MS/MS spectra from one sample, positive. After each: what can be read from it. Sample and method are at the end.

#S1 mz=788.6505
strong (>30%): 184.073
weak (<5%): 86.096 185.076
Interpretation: Ion C45H91NO7P+, likely [M+H]+ of C45H90NO7P; structure open. Likely class: Glycerophospholipids.
Peak formulas, by exact mass: 184.073: C5H15NO4P+

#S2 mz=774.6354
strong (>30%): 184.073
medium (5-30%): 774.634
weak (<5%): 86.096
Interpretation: [M+H]+ of PC O-36:1, C44H88NO7P.
Peak formulas, by exact mass: 774.634: C44H89NO7P+ (precursor); 184.073: C5H15NO4P+

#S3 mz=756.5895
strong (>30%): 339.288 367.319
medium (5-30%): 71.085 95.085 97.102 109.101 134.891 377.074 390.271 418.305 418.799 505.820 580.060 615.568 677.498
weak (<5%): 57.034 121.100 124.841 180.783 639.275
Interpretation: [M+H]+ of PE O-38:3, C43H82NO7P.
Peak formulas, by exact mass: 615.568: C41H75O3+; 418.305: C22H45NO4P+; 367.319: C23H43O3+; 339.288: C21H39O3+; 121.100: C9H13+; 109.101: C8H13+; 97.102: C7H13+; 95.085: C7H11+; 71.085: C5H11+; 57.034: C3H5O+

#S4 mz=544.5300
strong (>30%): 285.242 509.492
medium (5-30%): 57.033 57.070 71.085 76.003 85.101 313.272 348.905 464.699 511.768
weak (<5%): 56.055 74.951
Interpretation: Ion C33H70NO4+, likely [M+NH4]+ of C33H66O4; structure open. Likely class: Glycerolipids.
Peak formulas, by exact mass: 509.492: C33H65O3+ loss of H2O + NH3; 285.242: C17H33O3+; 85.101: C6H13+; 71.085: C5H11+; 57.070: C4H9+; 57.033: C3H5O+

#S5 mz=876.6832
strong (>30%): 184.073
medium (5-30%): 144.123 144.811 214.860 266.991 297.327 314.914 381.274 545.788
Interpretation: ether phosphatidylcholine; PC O-44:6; C52H94NO7P; [M+H]+.
Peak formulas, by exact mass: 381.274: C19H42O5P+; 184.073: C5H15NO4P+

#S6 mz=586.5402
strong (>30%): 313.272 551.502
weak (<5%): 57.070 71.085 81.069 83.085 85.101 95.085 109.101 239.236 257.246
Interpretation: Lipid: DG 16:0_16:0 (C35H68O5, [M+NH4]+).
Peak formulas, by exact mass: 551.502: C35H67O4+ loss of H2O + NH3; 313.272: C19H37O3+; 239.236: C16H31O+

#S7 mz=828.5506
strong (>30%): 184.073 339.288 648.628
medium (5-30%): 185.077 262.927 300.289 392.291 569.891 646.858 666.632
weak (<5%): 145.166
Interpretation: phosphatidylcholine; PC 40:9; C48H78NO8P; [M+H]+.
Peak formulas, by exact mass: 392.291: C20H43NO4P+; 339.288: C21H39O3+; 300.289: C18H38NO2+; 184.073: C5H15NO4P+

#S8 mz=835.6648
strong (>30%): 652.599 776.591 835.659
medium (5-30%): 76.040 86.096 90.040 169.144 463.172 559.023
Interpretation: [M+Na]+ of SM 42:2;O2, C47H93N2O6P.
Peak formulas, by exact mass: 835.659: C47H93N2NaO6P+ (precursor); 776.591: C44H84NNaO6P+ loss of C3H9N; 86.096: C5H12N+; 76.040: C2H6NO2+

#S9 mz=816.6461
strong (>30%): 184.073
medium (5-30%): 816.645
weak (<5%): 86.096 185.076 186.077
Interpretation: Ion C46H91NO8P+, likely [M+H]+ of C46H90NO8P; structure open. Likely class: Glycerophospholipids.
Peak formulas, by exact mass: 816.645: C46H91NO8P+ (precursor); 184.073: C5H15NO4P+

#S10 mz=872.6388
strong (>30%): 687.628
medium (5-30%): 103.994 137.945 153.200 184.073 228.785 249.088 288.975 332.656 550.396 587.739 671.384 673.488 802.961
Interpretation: Level 3: PS 42:2 | C48H90NO10P | [M+H]+.
Peak formulas, by exact mass: 687.628: C45H83O4+; 288.975: C9H6O9P+; 249.088: C10H18O5P+

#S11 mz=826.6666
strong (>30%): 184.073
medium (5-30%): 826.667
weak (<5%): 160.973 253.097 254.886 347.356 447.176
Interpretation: Lipid: PC O-40:3 (C48H92NO7P, [M+H]+).
Peak formulas, by exact mass: 826.667: C48H93NO7P+ (precursor); 184.073: C5H15NO4P+

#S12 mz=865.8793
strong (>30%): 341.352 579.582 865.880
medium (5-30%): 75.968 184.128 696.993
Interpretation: Unknown.

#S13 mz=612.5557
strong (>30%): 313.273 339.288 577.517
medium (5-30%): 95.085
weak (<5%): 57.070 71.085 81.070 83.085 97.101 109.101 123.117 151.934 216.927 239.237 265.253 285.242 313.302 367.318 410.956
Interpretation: DG 16:0_18:1, C37H70O5, [M+NH4]+; diacylglycerol by its class-specific fragments.
Peak formulas, by exact mass: 577.517: C37H69O4+ loss of H2O + NH3; 339.288: C21H39O3+; 313.273: C19H37O3+; 95.085: C7H11+; 71.085: C5H11+; 57.070: C4H9+

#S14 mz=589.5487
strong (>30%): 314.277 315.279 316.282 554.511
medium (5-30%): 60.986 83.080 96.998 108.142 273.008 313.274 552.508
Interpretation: Not annotated.

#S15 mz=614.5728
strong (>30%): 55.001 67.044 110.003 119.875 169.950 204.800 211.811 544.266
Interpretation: Unassigned.

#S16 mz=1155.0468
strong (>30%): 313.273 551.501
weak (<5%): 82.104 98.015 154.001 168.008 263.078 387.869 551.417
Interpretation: Tentative composition C70H140NO10+.
Peak formulas, by exact mass: 313.273: C19H37O3+

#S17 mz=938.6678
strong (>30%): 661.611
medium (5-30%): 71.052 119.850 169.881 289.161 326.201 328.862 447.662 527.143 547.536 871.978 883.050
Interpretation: PI 40:1, C49H93O13P, [M+NH4]+; phosphatidylinositol by its class-specific fragments. Only the total of carbons and double bonds is known.
Peak formulas, by exact mass: 661.611: C43H81O4+

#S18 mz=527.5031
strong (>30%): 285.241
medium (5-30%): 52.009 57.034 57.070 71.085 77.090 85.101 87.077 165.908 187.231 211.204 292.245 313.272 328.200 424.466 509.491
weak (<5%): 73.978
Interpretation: Composition C33H67O4+; not identified further. Likely class: Glycerolipids.
Peak formulas, by exact mass: 509.491: C33H65O3+ loss of H2O; 313.272: C19H37O3+; 285.241: C17H33O3+; 211.204: C14H27O+; 85.101: C6H13+; 71.085: C5H11+; 57.070: C4H9+; 57.034: C3H5O+

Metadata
Organism: Homo sapiens
Mass spectrometer: Thermo Q Exactive Orbitrap
Study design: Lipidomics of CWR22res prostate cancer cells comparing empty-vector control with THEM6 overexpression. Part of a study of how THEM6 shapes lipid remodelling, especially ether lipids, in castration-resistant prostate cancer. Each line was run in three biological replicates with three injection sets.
Material: prostate cancer cells
Strain: CWR22res
Genotype: THEM6 overexpression
Extract: butanol-methanol 1:1
Run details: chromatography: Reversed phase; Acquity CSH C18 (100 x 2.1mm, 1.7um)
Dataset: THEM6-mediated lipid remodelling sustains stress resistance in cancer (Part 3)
